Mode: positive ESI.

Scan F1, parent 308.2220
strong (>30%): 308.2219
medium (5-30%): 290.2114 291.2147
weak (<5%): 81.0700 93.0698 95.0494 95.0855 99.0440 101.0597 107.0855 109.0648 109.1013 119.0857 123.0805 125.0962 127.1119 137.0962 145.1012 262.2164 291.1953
Composition C18H30NO3+; not identified further. Eluted at 3.5 min.
Peak formulas, by exact mass: 308.2219: C18H30NO3+ precursor | 291.1953: C18H27O3+ (loss of NH3) | 290.2114: C18H28NO2+ (loss of H2O) | 262.2164: C17H28NO+ (loss of CH2O2) | 145.1012: C11H13+ (loss of C7H17NO3) | 137.0962: C9H13O+ (loss of C9H17NO2) | 127.1119: C8H15O+ (loss of C10H15NO2) | 125.0962: C8H13O+ (loss of C10H17NO2) | 123.0805: C8H11O+ (loss of C10H19NO2) | 119.0857: C9H11+ (loss of C9H19NO3) | 109.1013: C8H13+ (loss of C10H17NO3) | 109.0648: C7H9O+ (loss of C11H21NO2) | 107.0855: C8H11+ | 101.0597: C5H9O2+ | 99.0440: C5H7O2+ | 95.0855: C7H11+ | 95.0494: C6H7O+ | 93.0698: C7H9+ | 81.0700: C6H9+

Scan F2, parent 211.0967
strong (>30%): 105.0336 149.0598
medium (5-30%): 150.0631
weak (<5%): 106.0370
Ion C11H15O4+, likely [M+H]+ of C11H14O4; structure open. Likely class: Benzene and substituted derivatives. Eluted at 3.5 min.
Peak formulas, by exact mass: 149.0598: C9H9O2+ (loss of C2H6O2) | 105.0336: C7H5O+ (loss of C4H10O3)
Ranked candidates for C11H14O4 [M+H]+: 53% 2-(2-Hydroxyethoxy)ethyl benzoate, O=C(OCCOCCO)c1ccccc1 | 47% not listed

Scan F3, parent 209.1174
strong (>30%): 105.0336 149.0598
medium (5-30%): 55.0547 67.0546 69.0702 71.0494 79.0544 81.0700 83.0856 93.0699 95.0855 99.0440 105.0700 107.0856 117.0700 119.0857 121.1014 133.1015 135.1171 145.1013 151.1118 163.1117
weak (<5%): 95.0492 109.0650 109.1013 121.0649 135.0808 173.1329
Ion C12H17O3+, likely [M+H]+ of C12H16O3; structure open. Eluted at 3.5 min.
Peak formulas, by exact mass: 163.1117: C11H15O+ (loss of CH2O2) | 151.1118: C10H15O+ (loss of C2H2O2) | 149.0598: C9H9O2+ (loss of C3H8O) | 145.1013: C11H13+ (loss of CH2O2 + H2O) | 135.1171: C10H15+ (loss of C2H2O3) | 135.0808: C9H11O+ (loss of C3H6O2) | 133.1015: C10H13+ (loss of C2H4O3) | 121.1014: C9H13+ (loss of C3H4O3) | 121.0649: C8H9O+ (loss of C4H8O2) | 119.0857: C9H11+ (loss of C3H6O3) | 117.0700: C9H9+ (loss of C3H8O3) | 109.1013: C8H13+ (loss of C4H4O3) | 109.0650: C7H9O+ (loss of C5H8O2) | 107.0856: C8H11+ (loss of C4H6O3) | 105.0700: C8H9+ (loss of C4H8O3) | 105.0336: C7H5O+ (loss of C5H12O2) | 99.0440: C5H7O2+ (loss of C7H10O) | 95.0855: C7H11+ (loss of C5H6O3) | 95.0492: C6H7O+ (loss of C6H10O2) | 93.0699: C7H9+ (loss of C5H8O3) | 83.0856: C6H11+ (loss of C6H6O3) | 81.0700: C6H9+ (loss of C6H8O3) | 79.0544: C6H7+ (loss of C6H10O3) | 71.0494: C4H7O+ (loss of C8H10O2) | 69.0702: C5H9+ (loss of C7H8O3) | 67.0546: C5H7+ (loss of C7H10O3) | 55.0547: C4H7+ (loss of C8H10O3)

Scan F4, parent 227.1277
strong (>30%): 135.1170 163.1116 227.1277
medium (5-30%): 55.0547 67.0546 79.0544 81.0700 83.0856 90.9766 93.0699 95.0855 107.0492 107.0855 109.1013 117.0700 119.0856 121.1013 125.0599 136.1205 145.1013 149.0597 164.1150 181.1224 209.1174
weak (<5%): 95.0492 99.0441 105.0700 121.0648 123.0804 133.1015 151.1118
Ion C12H19O4+, likely [M+H]+ of C12H18O4; structure open. Eluted at 3.5 min.
Peak formulas, by exact mass: 227.1277: C12H19O4+ precursor | 209.1174: C12H17O3+ (loss of H2O) | 181.1224: C11H17O2+ (loss of CH2O2) | 163.1116: C11H15O+ (loss of CH2O2 + H2O) | 151.1118: C10H15O+ (loss of C2H4O3) | 149.0597: C9H9O2+ (loss of C3H10O2) | 145.1013: C11H13+ (loss of CH6O4) | 135.1170: C10H15+ (loss of C2H4O4) | 133.1015: C10H13+ (loss of C2H6O4) | 125.0599: C7H9O2+ (loss of C5H10O2) | 123.0804: C8H11O+ (loss of C4H8O3) | 121.1013: C9H13+ (loss of C3H6O4) | 121.0648: C8H9O+ (loss of C4H10O3) | 119.0856: C9H11+ (loss of C3H8O4) | 117.0700: C9H9+ (loss of C3H10O4) | 109.1013: C8H13+ (loss of C4H6O4) | 107.0855: C8H11+ (loss of C4H8O4) | 107.0492: C7H7O+ (loss of C5H12O3) | 105.0700: C8H9+ (loss of C4H10O4) | 99.0441: C5H7O2+ (loss of C7H12O2) | 95.0855: C7H11+ (loss of C5H8O4) | 95.0492: C6H7O+ (loss of C6H12O3) | 93.0699: C7H9+ (loss of C5H10O4) | 83.0856: C6H11+ (loss of C6H8O4) | 81.0700: C6H9+ (loss of C6H10O4) | 79.0544: C6H7+ (loss of C6H12O4) | 67.0546: C5H7+ (loss of C7H12O4) | 55.0547: C4H7+ (loss of C8H12O4)

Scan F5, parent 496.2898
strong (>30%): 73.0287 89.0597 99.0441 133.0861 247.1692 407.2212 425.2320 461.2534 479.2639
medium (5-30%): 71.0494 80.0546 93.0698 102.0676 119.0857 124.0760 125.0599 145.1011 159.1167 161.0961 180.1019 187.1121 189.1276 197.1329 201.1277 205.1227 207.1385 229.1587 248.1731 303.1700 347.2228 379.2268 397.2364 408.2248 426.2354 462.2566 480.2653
Composition C26H42NO8+; not identified further. Eluted at 3.6 min.
Peak formulas, by exact mass: 479.2639: C26H39O8+ (loss of NH3) | 461.2534: C26H37O7+ (loss of H2O + NH3) | 425.2320: C26H33O5+ (loss of H9NO3) | 407.2212: C26H31O4+ (loss of H11NO4) | 397.2364: C25H33O4+ (loss of CH9NO4) | 379.2268: C25H31O3+ (loss of CH11NO5) | 347.2228: C21H31O4+ (loss of C5H11NO4) | 247.1692: C16H23O2+ | 229.1587: C16H21O+ | 207.1385: C13H19O2+ | 205.1227: C13H17O2+ | 201.1277: C14H17O+ | 197.1329: C15H17+ | 189.1276: C13H17O+ | 187.1121: C13H15O+ | 180.1019: C10H14NO2+ | 161.0961: C11H13O+ | 159.1167: C12H15+ | 145.1011: C11H13+ | 133.0861: C6H13O3+ | 125.0599: C7H9O2+ | 119.0857: C9H11+ | 99.0441: C5H7O2+ | 93.0698: C7H9+ | 89.0597: C4H9O2+ | 73.0287: C3H5O2+ | 71.0494: C4H7O+

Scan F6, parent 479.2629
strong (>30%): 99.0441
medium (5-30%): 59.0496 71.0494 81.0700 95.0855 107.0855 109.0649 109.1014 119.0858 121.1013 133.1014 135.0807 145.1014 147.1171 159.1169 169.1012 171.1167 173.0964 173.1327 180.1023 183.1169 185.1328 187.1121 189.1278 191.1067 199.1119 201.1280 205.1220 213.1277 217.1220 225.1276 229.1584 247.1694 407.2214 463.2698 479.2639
Composition C26H39O8+; not identified further. This ion alone may not settle the call. Eluted at 3.6 min.
Peak formulas, by exact mass: 479.2639: C26H39O8+ precursor | 407.2214: C26H31O4+ (loss of H8O4) | 247.1694: C16H23O2+ | 229.1584: C16H21O+ | 225.1276: C16H17O+ | 217.1220: C14H17O2+ | 213.1277: C15H17O+ | 205.1220: C13H17O2+ | 201.1280: C14H17O+ | 199.1119: C14H15O+ | 191.1067: C12H15O2+ | 189.1278: C13H17O+ | 187.1121: C13H15O+ | 185.1328: C14H17+ | 183.1169: C14H15+ | 173.1327: C13H17+ | 173.0964: C12H13O+ | 171.1167: C13H15+ | 169.1012: C13H13+ | 159.1169: C12H15+ | 147.1171: C11H15+ | 145.1014: C11H13+ | 135.0807: C9H11O+ | 133.1014: C10H13+ | 121.1013: C9H13+ | 119.0858: C9H11+ | 109.1014: C8H13+ | 109.0649: C7H9O+ | 107.0855: C8H11+ | 99.0441: C5H7O2+ | 95.0855: C7H11+ | 81.0700: C6H9+ | 71.0494: C4H7O+ | 59.0496: C3H7O+

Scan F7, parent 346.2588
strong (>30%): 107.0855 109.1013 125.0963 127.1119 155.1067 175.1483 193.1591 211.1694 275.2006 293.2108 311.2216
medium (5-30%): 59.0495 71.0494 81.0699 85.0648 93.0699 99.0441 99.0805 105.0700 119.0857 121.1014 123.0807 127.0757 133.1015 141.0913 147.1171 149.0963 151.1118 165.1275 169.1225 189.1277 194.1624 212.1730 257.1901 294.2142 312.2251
Ion C18H36NO5+, likely [M+NH4]+ of C18H32O5; structure open. Eluted at 3.6 min.
Peak formulas, by exact mass: 311.2216: C18H31O4+ (loss of H2O + NH3) | 293.2108: C18H29O3+ (loss of 2 H2O + NH3) | 275.2006: C18H27O2+ (loss of H9NO3) | 257.1901: C18H25O+ (loss of H11NO4) | 211.1694: C13H23O2+ (loss of C5H13NO3) | 189.1277: C13H17O+ (loss of C5H19NO4) | 175.1483: C13H19+ (loss of C5H17NO5) | 169.1225: C10H17O2+ (loss of C8H19NO3) | 165.1275: C11H17O+ (loss of C7H19NO4) | 155.1067: C9H15O2+ (loss of C9H21NO3) | 151.1118: C10H15O+ (loss of C8H21NO4) | 149.0963: C10H13O+ (loss of C8H23NO4) | 147.1171: C11H15+ (loss of C7H21NO5) | 141.0913: C8H13O2+ | 133.1015: C10H13+ | 127.1119: C8H15O+ | 127.0757: C7H11O2+ | 125.0963: C8H13O+ | 123.0807: C8H11O+ | 121.1014: C9H13+ | 119.0857: C9H11+ | 109.1013: C8H13+ | 107.0855: C8H11+ | 105.0700: C8H9+ | 99.0805: C6H11O+ | 99.0441: C5H7O2+ | 93.0699: C7H9+ | 85.0648: C5H9O+ | 81.0699: C6H9+ | 71.0494: C4H7O+ | 59.0495: C3H7O+

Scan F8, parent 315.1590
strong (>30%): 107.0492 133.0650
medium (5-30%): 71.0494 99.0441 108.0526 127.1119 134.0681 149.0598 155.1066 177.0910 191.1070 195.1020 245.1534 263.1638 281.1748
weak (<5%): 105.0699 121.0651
Formula C19H22O4, ion [M+H]+. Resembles Platyphyllonol (O=C(CCc1ccc(O)cc1)CC(O)CCc1ccc(O)cc1) but not peak for peak; possibly an isomer. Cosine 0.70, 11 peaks. Eluted at 3.6 min.
Peak formulas, by exact mass: 191.1070: C12H15O2+ (loss of C7H8O2) | 149.0598: C9H9O2+ (loss of C10H14O2) | 133.0650: C9H9O+ (loss of C10H14O3) | 121.0651: C8H9O+ (loss of C11H14O3) | 107.0492: C7H7O+ | 105.0699: C8H9+

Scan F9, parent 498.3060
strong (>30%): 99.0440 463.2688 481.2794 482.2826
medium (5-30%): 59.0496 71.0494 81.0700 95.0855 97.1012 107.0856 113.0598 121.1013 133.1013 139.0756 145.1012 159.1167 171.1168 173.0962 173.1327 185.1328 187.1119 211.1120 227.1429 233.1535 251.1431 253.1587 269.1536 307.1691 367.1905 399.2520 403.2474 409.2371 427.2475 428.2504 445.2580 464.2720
Ion C26H44NO8+, likely [M+NH4]+ of C26H40O8; structure open. Eluted at 3.6 min.
Peak formulas, by exact mass: 481.2794: C26H41O8+ (loss of NH3) | 463.2688: C26H39O7+ (loss of H2O + NH3) | 445.2580: C26H37O6+ (loss of 2 H2O + NH3) | 427.2475: C26H35O5+ (loss of H9NO3) | 409.2371: C26H33O4+ (loss of H11NO4) | 403.2474: C24H35O5+ (loss of C2H9NO3) | 399.2520: C25H35O4+ (loss of CH9NO4) | 367.1905: C23H27O4+ (loss of C3H17NO4) | 269.1536: C18H21O2+ | 253.1587: C18H21O+ | 251.1431: C18H19O+ | 233.1535: C15H21O2+ | 227.1429: C16H19O+ | 211.1120: C15H15O+ | 187.1119: C13H15O+ | 185.1328: C14H17+ | 173.1327: C13H17+ | 173.0962: C12H13O+ | 171.1168: C13H15+ | 159.1167: C12H15+ | 145.1012: C11H13+ | 139.0756: C8H11O2+ | 133.1013: C10H13+ | 121.1013: C9H13+ | 113.0598: C6H9O2+ | 107.0856: C8H11+ | 99.0440: C5H7O2+ | 97.1012: C7H13+ | 95.0855: C7H11+ | 81.0700: C6H9+ | 71.0494: C4H7O+ | 59.0496: C3H7O+

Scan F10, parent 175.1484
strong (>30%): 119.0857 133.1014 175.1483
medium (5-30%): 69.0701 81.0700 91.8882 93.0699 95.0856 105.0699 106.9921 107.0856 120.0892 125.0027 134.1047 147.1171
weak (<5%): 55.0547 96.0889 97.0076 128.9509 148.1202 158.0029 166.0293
Composition C13H19+; not identified further. Eluted at 3.7 min.
Peak formulas, by exact mass: 175.1483: C13H19+ precursor | 147.1171: C11H15+ (loss of C2H4) | 133.1014: C10H13+ (loss of C3H6) | 119.0857: C9H11+ (loss of C4H8) | 107.0856: C8H11+ (loss of C5H8) | 105.0699: C8H9+ (loss of C5H10) | 95.0856: C7H11+ (loss of C6H8) | 93.0699: C7H9+ (loss of C6H10) | 81.0700: C6H9+ (loss of C7H10) | 69.0701: C5H9+ (loss of C8H10) | 55.0547: C4H7+ (loss of C9H12)

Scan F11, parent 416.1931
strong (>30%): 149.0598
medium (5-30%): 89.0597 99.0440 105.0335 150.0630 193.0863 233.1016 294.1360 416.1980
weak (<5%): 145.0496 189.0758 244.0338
Ion C19H30NO9+, likely [M+NH4]+ of C19H26O9; structure open. Likely class: Benzene and substituted derivatives. Eluted at 3.8 min.
Peak formulas, by exact mass: 233.1016: C10H17O6+ (loss of C9H13NO3) | 193.0863: C11H13O3+ | 189.0758: C8H13O5+ | 149.0598: C9H9O2+ | 145.0496: C6H9O4+ | 105.0335: C7H5O+ | 99.0440: C5H7O2+ | 89.0597: C4H9O2+
Ranked candidates for C19H26O9 [M+NH4]+: 21% O=C(CCC(=O)OCCOCCOC(=O)c1ccccc1)OCCOCCO (in silico) | 79% not listed

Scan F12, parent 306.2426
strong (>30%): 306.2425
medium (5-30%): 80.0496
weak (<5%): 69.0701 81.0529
Composition C19H32NO2+; not identified further. Eluted at 3.8 min.
Peak formulas, by exact mass: 306.2425: C19H32NO2+ precursor | 80.0496: C5H6N+ | 69.0701: C5H9+

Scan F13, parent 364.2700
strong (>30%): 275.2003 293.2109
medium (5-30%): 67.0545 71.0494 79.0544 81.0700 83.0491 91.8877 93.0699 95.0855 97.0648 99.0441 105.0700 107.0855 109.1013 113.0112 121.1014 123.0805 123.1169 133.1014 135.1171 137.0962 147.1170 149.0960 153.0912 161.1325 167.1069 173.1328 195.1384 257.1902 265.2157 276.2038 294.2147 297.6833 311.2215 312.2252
Ion C18H38NO6+, likely [M+NH4]+ of C18H34O6; structure open. Eluted at 3.8 min.
Peak formulas, by exact mass: 311.2215: C18H31O4+ (loss of 2 H2O + NH3) | 293.2109: C18H29O3+ (loss of H9NO3) | 275.2003: C18H27O2+ (loss of H11NO4) | 265.2157: C17H29O2+ (loss of CH9NO4) | 195.1384: C12H19O2+ (loss of C6H19NO4) | 173.1328: C13H17+ (loss of C5H21NO6) | 167.1069: C10H15O2+ (loss of C8H23NO4) | 161.1325: C12H17+ | 153.0912: C9H13O2+ | 149.0960: C10H13O+ | 147.1170: C11H15+ | 137.0962: C9H13O+ | 135.1171: C10H15+ | 133.1014: C10H13+ | 123.1169: C9H15+ | 123.0805: C8H11O+ | 121.1014: C9H13+ | 109.1013: C8H13+ | 107.0855: C8H11+ | 105.0700: C8H9+ | 99.0441: C5H7O2+ | 97.0648: C6H9O+ | 95.0855: C7H11+ | 93.0699: C7H9+ | 83.0491: C5H7O+ | 81.0700: C6H9+ | 79.0544: C6H7+ | 71.0494: C4H7O+ | 67.0545: C5H7+

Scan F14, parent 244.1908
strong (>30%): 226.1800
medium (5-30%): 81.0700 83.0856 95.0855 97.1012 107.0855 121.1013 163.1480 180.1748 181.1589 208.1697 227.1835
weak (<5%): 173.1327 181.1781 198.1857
Ion C13H26NO3+, likely [M+H]+ of C13H25NO3; structure open. Likely class: Fatty Acyls. Eluted at 3.8 min.
Peak formulas, by exact mass: 226.1800: C13H24NO2+ (loss of H2O) | 208.1697: C13H22NO+ (loss of 2 H2O) | 198.1857: C12H24NO+ (loss of CH2O2) | 181.1589: C12H21O+ (loss of CH5NO2) | 180.1748: C12H22N+ (loss of CH2O2 + H2O) | 173.1327: C13H17+ (loss of H9NO3) | 163.1480: C12H19+ (loss of CH7NO3) | 121.1013: C9H13+ (loss of C4H13NO3) | 107.0855: C8H11+ (loss of C5H15NO3) | 97.1012: C7H13+ (loss of C6H13NO3) | 95.0855: C7H11+ (loss of C6H15NO3) | 83.0856: C6H11+ (loss of C7H15NO3) | 81.0700: C6H9+ (loss of C7H17NO3)
Ranked candidates for C13H25NO3 [M+H]+: 21% 13-amino-13-oxotridecanoic acid, NC(=O)CCCCCCCCCCCC(=O)O (in silico) | 79% not listed

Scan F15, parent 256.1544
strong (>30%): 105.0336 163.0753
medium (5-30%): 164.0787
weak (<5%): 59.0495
Composition C13H22NO4+; not identified further. Likely class: Benzene and substituted derivatives. Eluted at 3.8 min.
Peak formulas, by exact mass: 163.0753: C10H11O2+ (loss of C3H11NO2) | 105.0336: C7H5O+ (loss of C6H17NO3) | 59.0495: C3H7O+ (loss of C10H15NO3)

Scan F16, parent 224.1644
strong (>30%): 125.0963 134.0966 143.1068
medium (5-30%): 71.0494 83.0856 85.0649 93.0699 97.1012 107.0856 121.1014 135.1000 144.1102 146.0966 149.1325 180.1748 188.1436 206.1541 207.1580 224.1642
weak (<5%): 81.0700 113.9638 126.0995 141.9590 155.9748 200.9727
Composition C13H22NO2+; not identified further. Eluted at 3.8 min.
Peak formulas, by exact mass: 224.1642: C13H22NO2+ precursor | 206.1541: C13H20NO+ (loss of H2O) | 188.1436: C13H18N+ (loss of 2 H2O) | 180.1748: C12H22N+ (loss of CO2) | 149.1325: C11H17+ (loss of C2H5NO2) | 146.0966: C10H12N+ (loss of C3H10O2) | 143.1068: C8H15O2+ (loss of C5H7N) | 134.0966: C9H12N+ (loss of C4H10O2) | 125.0963: C8H13O+ (loss of C5H9NO) | 121.1014: C9H13+ (loss of C4H9NO2) | 107.0856: C8H11+ (loss of C5H11NO2) | 97.1012: C7H13+ (loss of C6H9NO2) | 93.0699: C7H9+ (loss of C6H13NO2) | 85.0649: C5H9O+ (loss of C8H13NO) | 83.0856: C6H11+ (loss of C7H11NO2) | 81.0700: C6H9+ (loss of C7H13NO2) | 71.0494: C4H7O+ (loss of C9H15NO)

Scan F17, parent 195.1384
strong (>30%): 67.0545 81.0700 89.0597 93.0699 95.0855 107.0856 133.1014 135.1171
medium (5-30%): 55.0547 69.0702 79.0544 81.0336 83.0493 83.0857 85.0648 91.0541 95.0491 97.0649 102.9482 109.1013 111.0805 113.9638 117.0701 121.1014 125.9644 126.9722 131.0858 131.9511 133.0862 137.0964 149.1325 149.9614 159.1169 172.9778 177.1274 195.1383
Composition C12H19O2+; not identified further. Eluted at 3.9 min.
Peak formulas, by exact mass: 195.1383: C12H19O2+ precursor | 177.1274: C12H17O+ (loss of H2O) | 159.1169: C12H15+ (loss of 2 H2O) | 149.1325: C11H17+ (loss of CH2O2) | 137.0964: C9H13O+ (loss of C3H6O) | 135.1171: C10H15+ (loss of C2H4O2) | 133.1014: C10H13+ (loss of C2H6O2) | 131.0858: C10H11+ (loss of C2H8O2) | 121.1014: C9H13+ (loss of C3H6O2) | 117.0701: C9H9+ (loss of C3H10O2) | 111.0805: C7H11O+ (loss of C5H8O) | 109.1013: C8H13+ (loss of C4H6O2) | 107.0856: C8H11+ (loss of C4H8O2) | 97.0649: C6H9O+ (loss of C6H10O) | 95.0855: C7H11+ (loss of C5H8O2) | 95.0491: C6H7O+ (loss of C6H12O) | 93.0699: C7H9+ (loss of C5H10O2) | 91.0541: C7H7+ (loss of C5H12O2) | 85.0648: C5H9O+ (loss of C7H10O) | 83.0857: C6H11+ (loss of C6H8O2) | 83.0493: C5H7O+ (loss of C7H12O) | 81.0700: C6H9+ (loss of C6H10O2) | 81.0336: C5H5O+ (loss of C7H14O) | 79.0544: C6H7+ (loss of C6H12O2) | 69.0702: C5H9+ (loss of C7H10O2) | 67.0545: C5H7+ (loss of C7H12O2) | 55.0547: C4H7+ (loss of C8H12O2)

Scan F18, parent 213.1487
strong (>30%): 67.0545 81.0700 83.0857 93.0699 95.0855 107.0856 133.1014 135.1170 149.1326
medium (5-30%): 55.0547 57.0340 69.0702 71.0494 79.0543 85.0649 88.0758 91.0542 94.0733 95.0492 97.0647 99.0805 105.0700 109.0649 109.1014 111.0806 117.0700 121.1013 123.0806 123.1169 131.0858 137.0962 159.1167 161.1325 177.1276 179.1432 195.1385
Composition C12H21O3+; not identified further. Eluted at 3.9 min.
Peak formulas, by exact mass: 195.1385: C12H19O2+ (loss of H2O) | 177.1276: C12H17O+ (loss of 2 H2O) | 159.1167: C12H15+ (loss of 3 H2O) | 149.1326: C11H17+ (loss of CH2O2 + H2O) | 137.0962: C9H13O+ (loss of C3H8O2) | 135.1170: C10H15+ (loss of C2H6O3) | 133.1014: C10H13+ (loss of C2H8O3) | 131.0858: C10H11+ (loss of C2H10O3) | 123.1169: C9H15+ (loss of C3H6O3) | 123.0806: C8H11O+ (loss of C4H10O2) | 121.1013: C9H13+ (loss of C3H8O3) | 117.0700: C9H9+ (loss of C3H12O3) | 111.0806: C7H11O+ (loss of C5H10O2) | 109.1014: C8H13+ (loss of C4H8O3) | 109.0649: C7H9O+ (loss of C5H12O2) | 107.0856: C8H11+ (loss of C4H10O3) | 105.0700: C8H9+ (loss of C4H12O3) | 99.0805: C6H11O+ (loss of C6H10O2) | 97.0647: C6H9O+ (loss of C6H12O2) | 95.0855: C7H11+ (loss of C5H10O3) | 95.0492: C6H7O+ (loss of C6H14O2) | 93.0699: C7H9+ (loss of C5H12O3) | 91.0542: C7H7+ (loss of C5H14O3) | 85.0649: C5H9O+ (loss of C7H12O2) | 83.0857: C6H11+ (loss of C6H10O3) | 81.0700: C6H9+ (loss of C6H12O3) | 79.0543: C6H7+ (loss of C6H14O3) | 71.0494: C4H7O+ (loss of C8H14O2) | 69.0702: C5H9+ (loss of C7H12O3) | 67.0545: C5H7+ (loss of C7H14O3) | 57.0340: C3H5O+ (loss of C9H16O2) | 55.0547: C4H7+ (loss of C8H14O3)
